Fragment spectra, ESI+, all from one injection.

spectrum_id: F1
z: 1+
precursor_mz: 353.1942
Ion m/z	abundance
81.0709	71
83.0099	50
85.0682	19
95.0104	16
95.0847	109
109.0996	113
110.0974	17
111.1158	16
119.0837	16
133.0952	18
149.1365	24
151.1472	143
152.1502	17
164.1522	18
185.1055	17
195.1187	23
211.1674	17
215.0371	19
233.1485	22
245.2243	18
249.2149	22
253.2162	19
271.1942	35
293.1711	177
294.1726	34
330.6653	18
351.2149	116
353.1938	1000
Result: C17H30NaO6+; most likely C17H30O6 as [M+Na]+. No structure assigned. Estimated probability 0.92. It comes off at 4.1 min.
Annotated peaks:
- m/z 353.1938 C17H30NaO6+ precursor
- m/z 293.1711 C15H26NaO4+ loss of C2H4O2
- m/z 211.1674 C11H24NaO2+
- m/z 151.1472 C11H19+
- m/z 111.1158 C8H15+
- m/z 95.0847 C7H11+
- m/z 95.0104 C3H4NaO2+
- m/z 83.0099 C2H4NaO2+
- m/z 81.0709 C6H9+
Chance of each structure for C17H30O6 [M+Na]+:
- 0.11 (3,7-diacetyloxy-2,8-dimethylnonan-5-yl) acetate, CC(=O)OC(CC(OC(C)=O)C(C)C)CC(OC(C)=O)C(C)C
- 0.11 2,2-bis(acetyloxymethyl)nonyl acetate, CCCCCCCC(COC(C)=O)(COC(C)=O)COC(C)=O
- 0.78 other

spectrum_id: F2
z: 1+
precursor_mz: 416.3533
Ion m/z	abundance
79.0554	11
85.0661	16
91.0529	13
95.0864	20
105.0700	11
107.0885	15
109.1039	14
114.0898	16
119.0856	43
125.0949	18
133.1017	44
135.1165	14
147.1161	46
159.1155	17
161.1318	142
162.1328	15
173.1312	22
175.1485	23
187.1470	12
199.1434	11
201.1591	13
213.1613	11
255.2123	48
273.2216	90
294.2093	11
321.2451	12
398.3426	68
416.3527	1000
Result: [M+H]+ of C27H45NO2. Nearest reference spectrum Tomatidine, CC1CCC2(NC1)OC1CC3C4CCC5CC(O)CCC5(C)C4CCC3(C)C1C2C; the fit is partial, so an isomer is as likely. It comes off at 3.5 min.
Annotated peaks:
- m/z 416.3527 C27H46NO2+ precursor
- m/z 398.3426 C27H44NO+ loss of H2O
- m/z 273.2216 C19H29O+
- m/z 187.1470 C14H19+
- m/z 175.1485 C13H19+
- m/z 173.1312 C13H17+
- m/z 161.1318 C12H17+
- m/z 147.1161 C11H15+
- m/z 135.1165 C10H15+
- m/z 133.1017 C10H13+
- m/z 119.0856 C9H11+
- m/z 105.0700 C8H9+
- m/z 95.0864 C7H11+

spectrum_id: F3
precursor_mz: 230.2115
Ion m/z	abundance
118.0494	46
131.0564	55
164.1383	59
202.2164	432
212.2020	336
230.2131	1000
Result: No confident match or formula. It comes off at 3.7 min.

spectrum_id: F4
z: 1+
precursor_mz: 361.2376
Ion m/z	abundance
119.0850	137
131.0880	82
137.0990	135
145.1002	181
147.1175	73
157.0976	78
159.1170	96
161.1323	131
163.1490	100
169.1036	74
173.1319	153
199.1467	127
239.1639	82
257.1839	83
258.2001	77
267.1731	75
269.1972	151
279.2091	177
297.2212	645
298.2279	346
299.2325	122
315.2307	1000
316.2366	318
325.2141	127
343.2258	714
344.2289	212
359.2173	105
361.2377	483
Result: C22H33O4+; most likely C22H32O4 as [M+H]+. No structure assigned. Estimated probability 0.93. It comes off at 3.3 min.
Annotated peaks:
- m/z 361.2377 C22H33O4+ precursor
- m/z 343.2258 C22H31O3+ loss of H2O
- m/z 325.2141 C22H29O2+ loss of 2 H2O
- m/z 315.2307 C21H31O2+ loss of CH2O2
- m/z 298.2279 C21H30O+•
- m/z 297.2212 C21H29O+ loss of CH2O2 + H2O
- m/z 279.2091 C21H27+ loss of CH6O4
- m/z 267.1731 C19H23O+ loss of C3H10O3
- m/z 239.1639 C14H23O3+
- m/z 199.1467 C15H19+
- m/z 173.1319 C13H17+
- m/z 163.1490 C12H19+
- m/z 161.1323 C12H17+
- m/z 159.1170 C12H15+
- m/z 147.1175 C11H15+
- m/z 145.1002 C11H13+
- m/z 119.0850 C9H11+
Chance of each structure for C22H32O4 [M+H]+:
- 0.10 CC(C(=O)O)C1CCC2C3CCC4CC5CCC4(C)C3(O5)C(=O)CC12C
- 0.03 CC(=O)C1(O)CCC2C3CC=C4CC(OC=O)CCC4(C)C3CCC21C
- 0.03 CC(=O)C1(C(=O)O)CCC2C3CC=C4CC(O)CCC4(C)C3CCC21C
- 0.84 other

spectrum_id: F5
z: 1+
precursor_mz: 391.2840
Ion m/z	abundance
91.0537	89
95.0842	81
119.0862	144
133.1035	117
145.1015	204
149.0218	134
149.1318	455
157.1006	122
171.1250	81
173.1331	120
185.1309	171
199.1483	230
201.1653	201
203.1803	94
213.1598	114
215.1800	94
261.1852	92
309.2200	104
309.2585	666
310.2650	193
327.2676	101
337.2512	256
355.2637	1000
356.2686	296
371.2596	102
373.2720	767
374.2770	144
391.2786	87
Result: C24H38O4, [M+H]+: 12-Ketolithocholic acid or an isomer (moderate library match). C1(C(C)CCC(=O)O)CCC2C3CCC4CC(O)CCC4(C)C3CC(=O)C12C. It comes off at 3.6 min.
Annotated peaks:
- m/z 373.2720 C24H37O3+ loss of H2O
- m/z 355.2637 C24H35O2+ loss of 2 H2O
- m/z 337.2512 C24H33O+ loss of 3 H2O
- m/z 327.2676 C23H35O+ loss of CH2O2 + H2O
- m/z 309.2585 C23H33+ loss of CH6O4
- m/z 261.1852 C17H25O2+
- m/z 215.1800 C16H23+
- m/z 199.1483 C15H19+
- m/z 173.1331 C13H17+
- m/z 149.1318 C11H17+
- m/z 145.1015 C11H13+
- m/z 119.0862 C9H11+

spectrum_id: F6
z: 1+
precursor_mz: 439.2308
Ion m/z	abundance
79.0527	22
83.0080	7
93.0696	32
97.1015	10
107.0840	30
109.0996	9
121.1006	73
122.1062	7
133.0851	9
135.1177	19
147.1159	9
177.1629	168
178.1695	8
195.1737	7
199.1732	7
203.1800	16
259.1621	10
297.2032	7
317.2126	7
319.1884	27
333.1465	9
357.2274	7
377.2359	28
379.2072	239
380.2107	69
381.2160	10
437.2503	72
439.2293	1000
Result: C21H36NaO8+; most likely C21H36O8 as [M+Na]+. No structure assigned. Estimated probability 0.97. It comes off at 4.1 min.
Annotated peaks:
- m/z 439.2293 C21H36NaO8+ precursor
- m/z 379.2072 C19H32NaO6+ loss of C2H4O2
- m/z 203.1800 C15H23+
- m/z 177.1629 C13H21+
- m/z 135.1177 C10H15+
- m/z 121.1006 C9H13+
- m/z 97.1015 C7H13+
- m/z 93.0696 C7H9+

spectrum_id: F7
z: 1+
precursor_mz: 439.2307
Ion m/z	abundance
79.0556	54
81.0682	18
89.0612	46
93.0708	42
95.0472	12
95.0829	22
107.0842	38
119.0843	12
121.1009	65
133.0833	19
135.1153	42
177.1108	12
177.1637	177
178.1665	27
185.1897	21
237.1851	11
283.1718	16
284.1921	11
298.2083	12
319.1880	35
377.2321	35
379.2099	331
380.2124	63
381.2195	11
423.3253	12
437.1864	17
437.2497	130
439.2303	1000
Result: C21H36NaO8+; most likely C21H36O8 as [M+Na]+. No structure assigned. Estimated probability 0.95. It comes off at 4.1 min.
Annotated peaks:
- m/z 439.2303 C21H36NaO8+ precursor
- m/z 379.2099 C19H32NaO6+ loss of C2H4O2
- m/z 377.2321 C20H34NaO5+ loss of CH2O3
- m/z 185.1897 C12H25O+
- m/z 177.1637 C13H21+
- m/z 121.1009 C9H13+
- m/z 93.0708 C7H9+

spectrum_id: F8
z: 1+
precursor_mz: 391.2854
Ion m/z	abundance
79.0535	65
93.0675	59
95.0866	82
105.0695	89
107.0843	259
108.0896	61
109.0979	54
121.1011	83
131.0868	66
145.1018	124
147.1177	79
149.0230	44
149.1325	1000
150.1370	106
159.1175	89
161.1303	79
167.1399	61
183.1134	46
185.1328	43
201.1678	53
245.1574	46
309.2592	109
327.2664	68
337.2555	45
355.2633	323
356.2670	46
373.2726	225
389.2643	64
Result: C24H39O4+; most likely C24H38O4 as [M+H]+. No structure assigned. Estimated probability 0.93. It comes off at 3.5 min.
Annotated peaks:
- m/z 373.2726 C24H37O3+ loss of H2O
- m/z 355.2633 C24H35O2+ loss of 2 H2O
- m/z 327.2664 C23H35O+ loss of CH2O2 + H2O
- m/z 309.2592 C23H33+ loss of CH6O4
- m/z 185.1328 C14H17+
- m/z 159.1175 C12H15+
- m/z 149.1325 C11H17+
- m/z 149.0230 C8H5O3+
- m/z 147.1177 C11H15+
- m/z 145.1018 C11H13+
- m/z 121.1011 C9H13+
- m/z 105.0695 C8H9+
- m/z 79.0535 C6H7+
Chance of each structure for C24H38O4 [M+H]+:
- 0.20 12-Ketolithocholic acid, CC(CCC(=O)O)C1CCC2C3CCC4CC(O)CCC4(C)C3CC(=O)C12C
- 0.06 3beta-Hydroxy-11-oxo-5beta-cholan-24-oic Acid, CC(CCC(=O)O)C1CCC2C3CCC4CC(O)CCC4(C)C3C(=O)CC12C
- 0.06 3a,7k-chenodeoxy-cholic-acid, CC(CCC(=O)O)C1CCC2C3C(=O)CC4CC(O)CCC4(C)C3CCC12C
- 0.03 7beta-Hydroxy-12-oxo-5beta-cholan-24-oic Acid, CC(CCC(=O)O)C1CCC2C3C(O)CC4CCCCC4(C)C3CC(=O)C12C
- 0.65 other

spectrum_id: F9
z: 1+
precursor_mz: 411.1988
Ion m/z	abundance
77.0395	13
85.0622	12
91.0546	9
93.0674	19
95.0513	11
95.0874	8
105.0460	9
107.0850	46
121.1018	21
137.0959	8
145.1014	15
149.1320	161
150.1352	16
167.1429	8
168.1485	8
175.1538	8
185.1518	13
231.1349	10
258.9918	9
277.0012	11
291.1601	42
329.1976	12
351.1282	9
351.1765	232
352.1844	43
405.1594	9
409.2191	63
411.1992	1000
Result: C19H32NaO8+; most likely C19H32O8 as [M+Na]+. No structure assigned. Estimated probability 0.96. It comes off at 3.5 min.
Annotated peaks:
- m/z 411.1992 C19H32NaO8+ precursor
- m/z 351.1765 C17H28NaO6+ loss of C2H4O2
- m/z 329.1976 C17H29O6+ loss of C2H3NaO2
- m/z 291.1601 C17H23O4+
- m/z 231.1349 C13H20NaO2+
- m/z 149.1320 C11H17+
- m/z 145.1014 C11H13+
- m/z 121.1018 C9H13+
- m/z 107.0850 C8H11+
- m/z 77.0395 C6H5+

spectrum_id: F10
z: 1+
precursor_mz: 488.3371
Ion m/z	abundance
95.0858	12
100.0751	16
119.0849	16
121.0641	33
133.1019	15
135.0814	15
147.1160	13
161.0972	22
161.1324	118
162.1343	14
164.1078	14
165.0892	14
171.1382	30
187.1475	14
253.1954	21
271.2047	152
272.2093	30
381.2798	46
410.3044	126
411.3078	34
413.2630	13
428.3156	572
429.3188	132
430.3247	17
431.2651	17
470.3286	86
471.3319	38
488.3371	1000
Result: Ion formula C29H46NO5+; adduct and structure open. Estimated probability 1.00. It comes off at 3.4 min.
Annotated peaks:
- m/z 488.3371 C29H46NO5+ precursor
- m/z 470.3286 C29H44NO4+ loss of H2O
- m/z 428.3156 C27H42NO3+ loss of C2H4O2
- m/z 410.3044 C27H40NO2+ loss of C2H6O3
- m/z 381.2798 C26H37O2+
- m/z 271.2047 C19H27O+
- m/z 171.1382 C10H19O2+
- m/z 161.1324 C12H17+
- m/z 121.0641 C8H9O+

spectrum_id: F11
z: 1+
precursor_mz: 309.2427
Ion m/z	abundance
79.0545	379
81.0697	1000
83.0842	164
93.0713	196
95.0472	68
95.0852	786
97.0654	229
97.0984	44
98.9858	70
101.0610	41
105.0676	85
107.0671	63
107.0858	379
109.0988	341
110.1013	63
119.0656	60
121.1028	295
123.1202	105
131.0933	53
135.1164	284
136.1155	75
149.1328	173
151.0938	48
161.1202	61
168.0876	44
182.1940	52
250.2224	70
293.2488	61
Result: Ion formula C19H33O3+; adduct and structure open. Estimated probability 1.00. It comes off at 4.3 min.
Annotated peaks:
- m/z 149.1328 C11H17+
- m/z 135.1164 C10H15+
- m/z 107.0858 C8H11+
- m/z 97.0654 C6H9O+
- m/z 95.0852 C7H11+
- m/z 81.0697 C6H9+
- m/z 79.0545 C6H7+

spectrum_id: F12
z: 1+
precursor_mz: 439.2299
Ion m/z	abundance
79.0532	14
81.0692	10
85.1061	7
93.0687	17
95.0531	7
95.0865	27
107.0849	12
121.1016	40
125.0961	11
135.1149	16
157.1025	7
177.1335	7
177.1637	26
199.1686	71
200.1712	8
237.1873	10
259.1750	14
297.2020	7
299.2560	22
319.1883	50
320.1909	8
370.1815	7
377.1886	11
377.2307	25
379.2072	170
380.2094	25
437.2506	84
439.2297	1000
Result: C21H36NaO8+; most likely C21H36O8 as [M+Na]+. No structure assigned. Likely class: Carboxylic acids and derivatives. Estimated probability 0.96. It comes off at 3.9 min.
Annotated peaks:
- m/z 439.2297 C21H36NaO8+ precursor
- m/z 379.2072 C19H32NaO6+ loss of C2H4O2
- m/z 377.2307 C20H34NaO5+ loss of CH2O3
- m/z 299.2560 C18H35O3+
- m/z 297.2020 C15H30NaO4+
- m/z 199.1686 C12H23O2+
- m/z 177.1637 C13H21+
- m/z 125.0961 C8H13O+
- m/z 121.1016 C9H13+
- m/z 107.0849 C8H11+
- m/z 95.0865 C7H11+
- m/z 93.0687 C7H9+
- m/z 81.0692 C6H9+
- m/z 79.0532 C6H7+

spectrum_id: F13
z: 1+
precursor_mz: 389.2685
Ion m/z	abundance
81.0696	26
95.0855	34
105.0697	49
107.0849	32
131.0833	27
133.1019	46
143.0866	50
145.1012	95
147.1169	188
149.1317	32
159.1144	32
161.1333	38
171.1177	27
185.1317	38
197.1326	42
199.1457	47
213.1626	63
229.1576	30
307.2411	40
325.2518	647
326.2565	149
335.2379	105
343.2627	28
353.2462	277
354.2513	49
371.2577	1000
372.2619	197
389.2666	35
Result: Ion formula C24H37O4+; adduct and structure open. Likely class: Steroids and steroid derivatives. Estimated probability 1.00. It comes off at 3.6 min.
Annotated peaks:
- m/z 389.2666 C24H37O4+ precursor
- m/z 371.2577 C24H35O3+ loss of H2O
- m/z 353.2462 C24H33O2+ loss of 2 H2O
- m/z 335.2379 C24H31O+ loss of 3 H2O
- m/z 325.2518 C23H33O+ loss of CH2O2 + H2O
- m/z 307.2411 C23H31+ loss of CH6O4
- m/z 213.1626 C16H21+
- m/z 197.1326 C15H17+
- m/z 147.1169 C11H15+
- m/z 145.1012 C11H13+
- m/z 133.1019 C10H13+
- m/z 105.0697 C8H9+

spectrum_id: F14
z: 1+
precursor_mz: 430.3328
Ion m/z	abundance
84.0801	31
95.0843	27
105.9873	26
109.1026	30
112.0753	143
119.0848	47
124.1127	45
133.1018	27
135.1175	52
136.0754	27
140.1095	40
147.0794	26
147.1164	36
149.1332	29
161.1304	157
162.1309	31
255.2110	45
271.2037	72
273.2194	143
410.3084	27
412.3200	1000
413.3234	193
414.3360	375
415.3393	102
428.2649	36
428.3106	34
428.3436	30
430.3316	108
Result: Ion formula C27H44NO3+; adduct and structure open. Estimated probability 1.00. It comes off at 3.3 min.
Annotated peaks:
- m/z 430.3316 C27H44NO3+ precursor
- m/z 412.3200 C27H42NO2+ loss of H2O
- m/z 273.2194 C19H29O+
- m/z 271.2037 C19H27O+
- m/z 255.2110 C19H27+
- m/z 135.1175 C10H15+
- m/z 124.1127 C8H14N+
- m/z 119.0848 C9H11+
- m/z 112.0753 C6H10NO+

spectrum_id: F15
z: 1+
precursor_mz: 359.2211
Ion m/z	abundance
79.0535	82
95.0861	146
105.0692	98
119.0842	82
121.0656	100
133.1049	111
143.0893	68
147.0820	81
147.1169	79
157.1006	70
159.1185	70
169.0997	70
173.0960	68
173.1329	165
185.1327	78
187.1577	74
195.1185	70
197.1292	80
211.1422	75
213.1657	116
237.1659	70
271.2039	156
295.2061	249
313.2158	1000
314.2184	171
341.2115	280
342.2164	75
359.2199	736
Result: C22H31O4+; most likely C22H30O4 as [M+H]+. No structure assigned. Estimated probability 0.91. It comes off at 3.2 min.
Annotated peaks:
- m/z 359.2199 C22H31O4+ precursor
- m/z 341.2115 C22H29O3+ loss of H2O
- m/z 313.2158 C21H29O2+ loss of CH2O2
- m/z 295.2061 C21H27O+ loss of CH2O2 + H2O
- m/z 271.2039 C19H27O+ loss of C3H4O3
- m/z 185.1327 C14H17+
- m/z 173.1329 C13H17+
- m/z 173.0960 C12H13O+
- m/z 157.1006 C12H13+
- m/z 147.1169 C11H15+
- m/z 121.0656 C8H9O+
- m/z 105.0692 C8H9+
- m/z 95.0861 C7H11+
- m/z 79.0535 C6H7+
Chance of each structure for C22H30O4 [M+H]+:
- 0.15 CC(=O)C1CCC2C3CCC4=CC(=O)CCC4(C)C3C(OC=O)CC12C
- 0.06 CC(=O)C1CCC2C3CCC4=CC(=O)CC(C(=O)O)C4(C)C3CCC12C
- 0.05 3-hydroxy-9-oxo-9,10-seco-23,24-bisnor-1,3,5-cholatrienoate, Cc1ccc(O)cc1CCC1C(=O)CCC2(C)C(C(C)C(=O)O)CCC12
- 0.74 other

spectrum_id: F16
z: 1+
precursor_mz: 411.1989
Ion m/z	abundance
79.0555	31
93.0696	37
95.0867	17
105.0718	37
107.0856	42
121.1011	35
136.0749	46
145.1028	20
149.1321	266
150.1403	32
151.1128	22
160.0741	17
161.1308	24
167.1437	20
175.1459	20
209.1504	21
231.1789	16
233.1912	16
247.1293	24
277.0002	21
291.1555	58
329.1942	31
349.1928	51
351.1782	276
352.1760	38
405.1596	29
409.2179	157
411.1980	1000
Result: C19H32NaO8+; most likely C19H32O8 as [M+Na]+. No structure assigned. Likely class: Carboxylic acids and derivatives. Estimated probability 0.95. It comes off at 3.6 min.
Annotated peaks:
- m/z 411.1980 C19H32NaO8+ precursor
- m/z 351.1782 C17H28NaO6+ loss of C2H4O2
- m/z 291.1555 C15H24NaO4+
- m/z 247.1293 C13H20NaO3+
- m/z 233.1912 C16H25O+
- m/z 209.1504 C11H22NaO2+
- m/z 167.1437 C11H19O+
- m/z 149.1321 C11H17+
- m/z 121.1011 C9H13+
- m/z 107.0856 C8H11+
- m/z 93.0696 C7H9+

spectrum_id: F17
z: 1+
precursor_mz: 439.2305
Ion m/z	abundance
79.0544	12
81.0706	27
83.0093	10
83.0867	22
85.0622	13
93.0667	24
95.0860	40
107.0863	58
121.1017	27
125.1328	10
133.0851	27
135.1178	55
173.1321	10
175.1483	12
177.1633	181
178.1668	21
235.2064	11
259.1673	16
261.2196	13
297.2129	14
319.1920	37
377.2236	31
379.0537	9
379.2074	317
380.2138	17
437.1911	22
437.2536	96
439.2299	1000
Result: C21H36NaO8+; most likely C21H36O8 as [M+Na]+. No structure assigned. Likely class: Carboxylic acids and derivatives. Estimated probability 0.96. It comes off at 4.2 min.
Annotated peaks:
- m/z 439.2299 C21H36NaO8+ precursor
- m/z 379.2074 C19H32NaO6+ loss of C2H4O2
- m/z 319.1920 C19H27O4+
- m/z 259.1673 C15H24NaO2+
- m/z 177.1633 C13H21+
- m/z 135.1178 C10H15+
- m/z 133.0851 C6H13O3+
- m/z 121.1017 C9H13+
- m/z 107.0863 C8H11+
- m/z 95.0860 C7H11+
- m/z 81.0706 C6H9+

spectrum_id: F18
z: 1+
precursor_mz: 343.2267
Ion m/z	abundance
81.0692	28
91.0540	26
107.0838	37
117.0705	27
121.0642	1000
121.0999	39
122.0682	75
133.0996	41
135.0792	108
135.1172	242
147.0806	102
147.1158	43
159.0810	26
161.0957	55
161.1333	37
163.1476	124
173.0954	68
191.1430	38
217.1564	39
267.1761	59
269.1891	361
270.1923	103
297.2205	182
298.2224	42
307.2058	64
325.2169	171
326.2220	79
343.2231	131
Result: C22H31O3+; most likely C22H30O3 as [M+H]+. No structure assigned. Estimated probability 0.98. It comes off at 3.6 min.
Annotated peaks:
- m/z 343.2231 C22H31O3+ precursor
- m/z 325.2169 C22H29O2+ loss of H2O
- m/z 307.2058 C22H27O+ loss of 2 H2O
- m/z 297.2205 C21H29O+ loss of CH2O2
- m/z 269.1891 C19H25O+ loss of C3H6O2
- m/z 173.0954 C12H13O+
- m/z 163.1476 C12H19+
- m/z 161.0957 C11H13O+
- m/z 147.1158 C11H15+
- m/z 147.0806 C10H11O+
- m/z 135.1172 C10H15+
- m/z 121.0642 C8H9O+
Chance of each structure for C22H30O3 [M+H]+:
- 0.34 3-oxo-23,24-bisnorchola-1,4-dien-22-oate, CC(C(=O)O)C1CCC2C3CCC4=CC(=O)C=CC4(C)C3CCC12C
- 0.66 other

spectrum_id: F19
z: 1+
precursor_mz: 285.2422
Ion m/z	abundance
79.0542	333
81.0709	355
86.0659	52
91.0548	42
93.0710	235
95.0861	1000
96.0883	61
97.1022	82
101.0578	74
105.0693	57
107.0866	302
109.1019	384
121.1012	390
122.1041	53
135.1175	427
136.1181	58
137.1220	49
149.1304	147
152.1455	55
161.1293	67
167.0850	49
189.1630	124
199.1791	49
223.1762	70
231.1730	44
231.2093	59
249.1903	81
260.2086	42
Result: Ion formula C17H33O3+; adduct and structure open. Estimated probability 1.00. It comes off at 3.8 min.
Annotated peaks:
- m/z 231.2093 C17H27+ loss of 3 H2O
- m/z 189.1630 C14H21+ loss of C3H12O3
- m/z 135.1175 C10H15+
- m/z 121.1012 C9H13+
- m/z 109.1019 C8H13+
- m/z 105.0693 C8H9+
- m/z 95.0861 C7H11+
- m/z 91.0548 C7H7+
- m/z 81.0709 C6H9+
- m/z 79.0542 C6H7+

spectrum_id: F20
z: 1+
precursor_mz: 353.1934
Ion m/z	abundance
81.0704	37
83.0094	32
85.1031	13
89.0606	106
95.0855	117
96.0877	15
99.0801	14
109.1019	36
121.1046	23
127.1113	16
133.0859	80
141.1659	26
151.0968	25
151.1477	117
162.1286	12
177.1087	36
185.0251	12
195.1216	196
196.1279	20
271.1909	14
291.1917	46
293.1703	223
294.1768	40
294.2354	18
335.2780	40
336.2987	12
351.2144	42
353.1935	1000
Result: C17H30NaO6+; most likely C17H30O6 as [M+Na]+. No structure assigned. Estimated probability 0.97. It comes off at 4.1 min.
Annotated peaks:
- m/z 353.1935 C17H30NaO6+ precursor
- m/z 293.1703 C15H26NaO4+ loss of C2H4O2
- m/z 291.1917 C16H28NaO3+ loss of CH2O3
- m/z 271.1909 C15H27O4+ loss of C2H3NaO2
- m/z 195.1216 C8H19O5+
- m/z 151.1477 C11H19+
- m/z 151.0968 C6H15O4+
- m/z 133.0859 C6H13O3+
- m/z 127.1113 C8H15O+
- m/z 109.1019 C8H13+
- m/z 99.0801 C6H11O+
- m/z 95.0855 C7H11+
- m/z 89.0606 C4H9O2+
- m/z 83.0094 C2H4NaO2+
- m/z 81.0704 C6H9+
Chance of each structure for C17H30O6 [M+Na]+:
- 0.05 CCCCCCCCC(OC(C)=O)C(COC(C)=O)OC(C)=O (in silico)
- 0.05 2,2-bis(acetyloxymethyl)nonyl acetate, CCCCCCCC(COC(C)=O)(COC(C)=O)COC(C)=O
- 0.90 other

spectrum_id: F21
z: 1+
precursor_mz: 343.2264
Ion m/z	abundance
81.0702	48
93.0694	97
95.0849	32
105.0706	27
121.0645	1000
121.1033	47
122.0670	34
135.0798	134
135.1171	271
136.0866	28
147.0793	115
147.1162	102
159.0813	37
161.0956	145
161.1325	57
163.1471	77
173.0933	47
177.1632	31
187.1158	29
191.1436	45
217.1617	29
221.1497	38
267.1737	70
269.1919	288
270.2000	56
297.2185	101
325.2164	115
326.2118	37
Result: C22H31O3+; most likely C22H30O3 as [M+H]+. No structure assigned. Estimated probability 0.96. It comes off at 3.6 min.
Annotated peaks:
- m/z 325.2164 C22H29O2+ loss of H2O
- m/z 267.1737 C19H23O+ loss of C3H8O2
- m/z 191.1436 C13H19O+
- m/z 163.1471 C12H19+
- m/z 161.1325 C12H17+
- m/z 161.0956 C11H13O+
- m/z 147.1162 C11H15+
- m/z 147.0793 C10H11O+
- m/z 135.1171 C10H15+
- m/z 135.0798 C9H11O+
- m/z 121.0645 C8H9O+
- m/z 93.0694 C7H9+
- m/z 81.0702 C6H9+
Chance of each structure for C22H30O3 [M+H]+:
- 0.34 3-oxo-23,24-bisnorchola-1,4-dien-22-oate, CC(C(=O)O)C1CCC2C3CCC4=CC(=O)C=CC4(C)C3CCC12C
- 0.66 other

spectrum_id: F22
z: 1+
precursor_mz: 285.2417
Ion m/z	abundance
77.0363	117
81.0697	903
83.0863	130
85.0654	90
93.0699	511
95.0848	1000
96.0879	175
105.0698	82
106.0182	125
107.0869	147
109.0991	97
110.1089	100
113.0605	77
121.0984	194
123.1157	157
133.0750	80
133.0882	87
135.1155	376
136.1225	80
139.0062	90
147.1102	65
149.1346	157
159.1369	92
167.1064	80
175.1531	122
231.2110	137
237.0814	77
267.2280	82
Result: Ion formula C17H33O3+; adduct and structure open. Estimated probability 1.00. It comes off at 3.7 min.
Annotated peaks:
- m/z 231.2110 C17H27+ loss of 3 H2O
- m/z 159.1369 C9H19O2+
- m/z 123.1157 C9H15+
- m/z 113.0605 C6H9O2+
- m/z 105.0698 C8H9+
- m/z 95.0848 C7H11+
- m/z 93.0699 C7H9+
- m/z 85.0654 C5H9O+
- m/z 83.0863 C6H11+
- m/z 81.0697 C6H9+

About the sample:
Source: Homo sapiens
MS platform: maXis
Preparation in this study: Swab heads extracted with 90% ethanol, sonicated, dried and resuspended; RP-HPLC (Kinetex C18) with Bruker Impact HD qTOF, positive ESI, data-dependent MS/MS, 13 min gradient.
Method: RP C18 LC-MS/MS positive, maXis qTOF
Material: feces (swab extract)
Extract: 90% ethanol
Dataset: AMG 500 antibiotics 09222016
